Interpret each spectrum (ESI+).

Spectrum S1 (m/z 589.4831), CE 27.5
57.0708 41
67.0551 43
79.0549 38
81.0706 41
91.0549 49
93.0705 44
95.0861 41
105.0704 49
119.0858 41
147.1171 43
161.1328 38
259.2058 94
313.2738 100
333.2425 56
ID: Main product ions: 333.2425 C21H33O3+, 313.2738 C19H37O3+, 259.2058 C18H27O+. Ion C37H65O5+, likely [M+H]+ of C37H64O5; structure open. Class: Glycerolipids.

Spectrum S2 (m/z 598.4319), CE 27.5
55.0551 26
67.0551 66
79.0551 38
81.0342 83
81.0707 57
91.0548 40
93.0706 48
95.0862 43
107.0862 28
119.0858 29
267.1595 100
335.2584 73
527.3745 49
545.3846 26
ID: Assigned ions: 335.2584 C21H35O3+, 267.1595 C15H23O4+, 81.0342 C5H5O+. Ion C33H60NO8+, likely [M+NH4]+ of C33H56O8; structure open.

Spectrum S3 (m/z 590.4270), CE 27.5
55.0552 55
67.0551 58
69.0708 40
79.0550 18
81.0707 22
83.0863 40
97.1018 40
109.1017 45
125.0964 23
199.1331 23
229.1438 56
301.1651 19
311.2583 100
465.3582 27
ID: Assigned ions: 311.2583 C19H35O3+, 229.1438 C12H21O4+, 67.0551 C5H7+. Ion C31H60NO9+, likely [M+NH4]+ of C31H56O9; structure open. Class: Glycerolipids.

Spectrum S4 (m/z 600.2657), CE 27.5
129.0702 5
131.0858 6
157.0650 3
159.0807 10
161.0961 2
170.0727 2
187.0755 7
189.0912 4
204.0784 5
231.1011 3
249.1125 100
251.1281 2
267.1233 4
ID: Main product ions: 249.1125 C14H17O4+, 187.0755 C12H11O2+, 159.0807 C11H11O+, 131.0858 C10H11+. Ion C28H42NO13+, likely [M+NH4]+ of C28H38O13; structure open. Class: Lignan glycosides.
Candidates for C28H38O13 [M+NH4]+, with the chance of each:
  Lyoniresinol 9'-glucoside, COc1cc(C2c3c(cc(OC)c(O)c3OC)CC(CO)C2COC2OC(CO)C(O)C(O)C2O)cc(OC)c1O, p=0.26
  Lyoniresinol 9-glucoside, COc1cc(C2c3c(cc(OC)c(O)c3OC)CC(COC3OC(CO)C(O)C(O)C3O)C2CO)cc(OC)c1O, p=0.07
  something else, p=0.67

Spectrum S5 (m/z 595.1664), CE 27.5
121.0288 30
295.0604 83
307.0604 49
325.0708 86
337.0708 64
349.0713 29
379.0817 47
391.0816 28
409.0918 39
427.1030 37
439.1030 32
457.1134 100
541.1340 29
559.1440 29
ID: Assigned ions: 457.1134 C23H21O10+, 325.0708 C18H13O6+, 295.0604 C17H11O5+. [M+H]+ of Vicenin 2 (C27H30O15); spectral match. O=c1cc(-c2ccc(O)cc2)oc2c(C3OC(CO)C(O)C(O)C3O)c(O)c(C3OC(CO)C(O)C(O)C3O)c(O)c12. (Flavonoids).

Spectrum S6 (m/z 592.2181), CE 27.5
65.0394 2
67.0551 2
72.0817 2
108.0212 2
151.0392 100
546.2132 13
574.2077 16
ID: Assigned ions: 574.2077 C32H32NO9+, 546.2132 C31H32NO8+, 151.0392 C8H7O3+. Best ion formula, uncertain: C32H34NO10+.

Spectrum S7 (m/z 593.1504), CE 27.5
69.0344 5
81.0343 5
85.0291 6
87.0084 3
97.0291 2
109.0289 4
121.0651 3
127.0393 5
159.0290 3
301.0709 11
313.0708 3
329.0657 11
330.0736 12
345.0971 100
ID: Fragment formulas: 345.0971 C18H17O7+, 329.0657 C17H13O7+, 301.0709 C16H13O6+, 127.0393 C6H7O3+, 85.0291 C4H5O2+, 81.0343 C5H5O+. Ion C27H29O15+, likely [M+H]+ of C27H28O15; structure open. Class: Flavonoids.
Candidates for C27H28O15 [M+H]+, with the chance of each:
  COc1cc(O)c2c(=O)c(OC3OC(COC(=O)CC(=O)O)C(O)C(O)C3O)c(-c3ccc(OC)c(OC)c3)oc2c1 (in silico), p=0.16
  something else, p=0.84

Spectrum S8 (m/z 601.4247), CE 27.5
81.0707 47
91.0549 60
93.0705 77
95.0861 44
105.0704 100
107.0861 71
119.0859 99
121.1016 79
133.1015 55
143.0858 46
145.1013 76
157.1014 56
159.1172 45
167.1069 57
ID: Fragments: 145.1013 C11H13+, 121.1016 C9H13+, 119.0859 C9H11+, 107.0861 C8H11+, 105.0704 C8H9+, 93.0705 C7H9+. Composition C40H57O4+; not identified further. Class: Prenol lipids.

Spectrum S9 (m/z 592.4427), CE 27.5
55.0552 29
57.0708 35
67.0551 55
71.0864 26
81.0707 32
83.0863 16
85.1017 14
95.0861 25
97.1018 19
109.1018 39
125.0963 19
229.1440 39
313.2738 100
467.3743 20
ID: Peaks explained: 313.2738 C19H37O3+, 67.0551 C5H7+. Ion C31H62NO9+, likely [M+NH4]+ of C31H58O9; structure open.

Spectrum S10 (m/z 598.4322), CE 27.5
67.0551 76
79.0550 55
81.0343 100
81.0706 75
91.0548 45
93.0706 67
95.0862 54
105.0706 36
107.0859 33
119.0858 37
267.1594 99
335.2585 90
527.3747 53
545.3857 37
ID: Fragments: 335.2585 C21H35O3+, 267.1594 C15H23O4+, 81.0343 C5H5O+, 67.0551 C5H7+. Ion C33H60NO8+, likely [M+NH4]+ of C33H56O8; structure open.

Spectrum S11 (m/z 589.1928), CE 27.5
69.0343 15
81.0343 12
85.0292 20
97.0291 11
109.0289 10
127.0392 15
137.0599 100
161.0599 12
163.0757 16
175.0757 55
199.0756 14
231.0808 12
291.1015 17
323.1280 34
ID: Fragments: 323.1280 C20H19O4+, 175.0757 C11H11O2+, 137.0599 C8H9O2+. Composition C29H33O13+; not identified further.

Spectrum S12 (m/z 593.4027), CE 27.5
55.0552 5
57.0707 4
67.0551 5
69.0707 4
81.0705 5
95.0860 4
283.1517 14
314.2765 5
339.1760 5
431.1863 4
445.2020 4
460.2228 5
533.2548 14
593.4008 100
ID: Fragment formulas: 283.1517 C13H24NaO5+, 81.0705 C6H9+, 69.0707 C5H9+, 67.0551 C5H7+, 57.0707 C4H9+, 55.0552 C4H7+. Ion C32H58NaO8+, likely [M+Na]+ of C32H58O8; structure open.

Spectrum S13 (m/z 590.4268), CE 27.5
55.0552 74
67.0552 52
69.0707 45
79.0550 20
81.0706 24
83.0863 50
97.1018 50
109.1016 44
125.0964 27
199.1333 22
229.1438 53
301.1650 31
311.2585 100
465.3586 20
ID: Fragment formulas: 311.2585 C19H35O3+, 55.0552 C4H7+. Ion C31H60NO9+, likely [M+NH4]+ of C31H56O9; structure open. Class: Glycerolipids.

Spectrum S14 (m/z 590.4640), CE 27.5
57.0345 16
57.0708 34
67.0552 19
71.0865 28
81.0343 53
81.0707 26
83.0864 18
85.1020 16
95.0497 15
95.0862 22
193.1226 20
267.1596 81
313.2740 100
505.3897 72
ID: Ion C32H64NO8+, likely [M+NH4]+ of C32H60O8; structure open.

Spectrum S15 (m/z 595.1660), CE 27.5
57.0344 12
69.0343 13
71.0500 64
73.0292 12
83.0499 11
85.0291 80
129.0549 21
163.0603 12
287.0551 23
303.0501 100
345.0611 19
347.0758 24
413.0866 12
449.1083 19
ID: Assigned ions: 303.0501 C15H11O7+, 287.0551 C15H11O6+, 85.0291 C4H5O2+, 71.0500 C4H7O+. Composition C27H31O15+; not identified further. Class: Flavonoids.

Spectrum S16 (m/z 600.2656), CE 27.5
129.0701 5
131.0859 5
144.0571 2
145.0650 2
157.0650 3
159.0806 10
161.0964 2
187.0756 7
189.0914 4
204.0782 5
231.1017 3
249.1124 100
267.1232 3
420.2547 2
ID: Ion C28H42NO13+, likely [M+NH4]+ of C28H38O13; structure open. Class: Lignan glycosides.
Candidates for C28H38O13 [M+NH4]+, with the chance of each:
  Lyoniresinol 9'-glucoside, COc1cc(C2c3c(cc(OC)c(O)c3OC)CC(CO)C2COC2OC(CO)C(O)C(O)C2O)cc(OC)c1O, p=0.26
  Lyoniresinol 9-glucoside, COc1cc(C2c3c(cc(OC)c(O)c3OC)CC(COC3OC(CO)C(O)C(O)C3O)C2CO)cc(OC)c1O, p=0.07
  something else, p=0.67

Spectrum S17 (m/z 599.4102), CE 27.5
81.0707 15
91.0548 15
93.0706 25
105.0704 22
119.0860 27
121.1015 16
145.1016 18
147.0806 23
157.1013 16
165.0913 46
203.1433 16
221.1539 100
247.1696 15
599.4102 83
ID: Fragments: 221.1539 C14H21O2+, 165.0913 C10H13O2+, 119.0860 C9H11+, 93.0706 C7H9+. Composition C40H55O4+; not identified further. Class: Prenol lipids.

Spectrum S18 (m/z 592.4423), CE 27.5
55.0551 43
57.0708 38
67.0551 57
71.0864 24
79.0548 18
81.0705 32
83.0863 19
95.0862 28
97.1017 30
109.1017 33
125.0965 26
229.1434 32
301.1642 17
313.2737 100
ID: Fragment formulas: 313.2737 C19H37O3+, 67.0551 C5H7+, 57.0708 C4H9+, 55.0551 C4H7+. Ion C31H62NO9+, likely [M+NH4]+ of C31H58O9; structure open.

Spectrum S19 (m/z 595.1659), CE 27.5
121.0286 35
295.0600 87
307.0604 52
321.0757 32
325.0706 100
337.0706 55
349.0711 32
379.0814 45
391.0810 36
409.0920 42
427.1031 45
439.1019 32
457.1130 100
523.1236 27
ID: Fragment formulas: 457.1130 C23H21O10+, 325.0706 C18H13O6+, 295.0600 C17H11O5+. [M+H]+, C27H30O15, O=c1cc(-c2ccc(O)cc2)oc2c(C3OC(CO)C(O)C(O)C3O)c(O)c(C3OC(CO)C(O)C(O)C3O)c(O)c12, Vicenin 2 [level 2]. Compound class: Flavonoids.

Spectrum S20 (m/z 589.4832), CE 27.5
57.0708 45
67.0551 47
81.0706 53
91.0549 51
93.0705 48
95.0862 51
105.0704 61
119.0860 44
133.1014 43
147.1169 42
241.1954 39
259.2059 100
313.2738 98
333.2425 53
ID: Peaks explained: 333.2425 C21H33O3+, 313.2738 C19H37O3+, 259.2059 C18H27O+, 105.0704 C8H9+. Ion C37H65O5+, likely [M+H]+ of C37H64O5; structure open. Class: Glycerolipids.

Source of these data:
Study organism: Zanthoxylum armatum
Mass spectrometer: Q Exactive
Data set: Reference metabolome of Zanthoxylum armatum, several tissues, redundant spectra removed
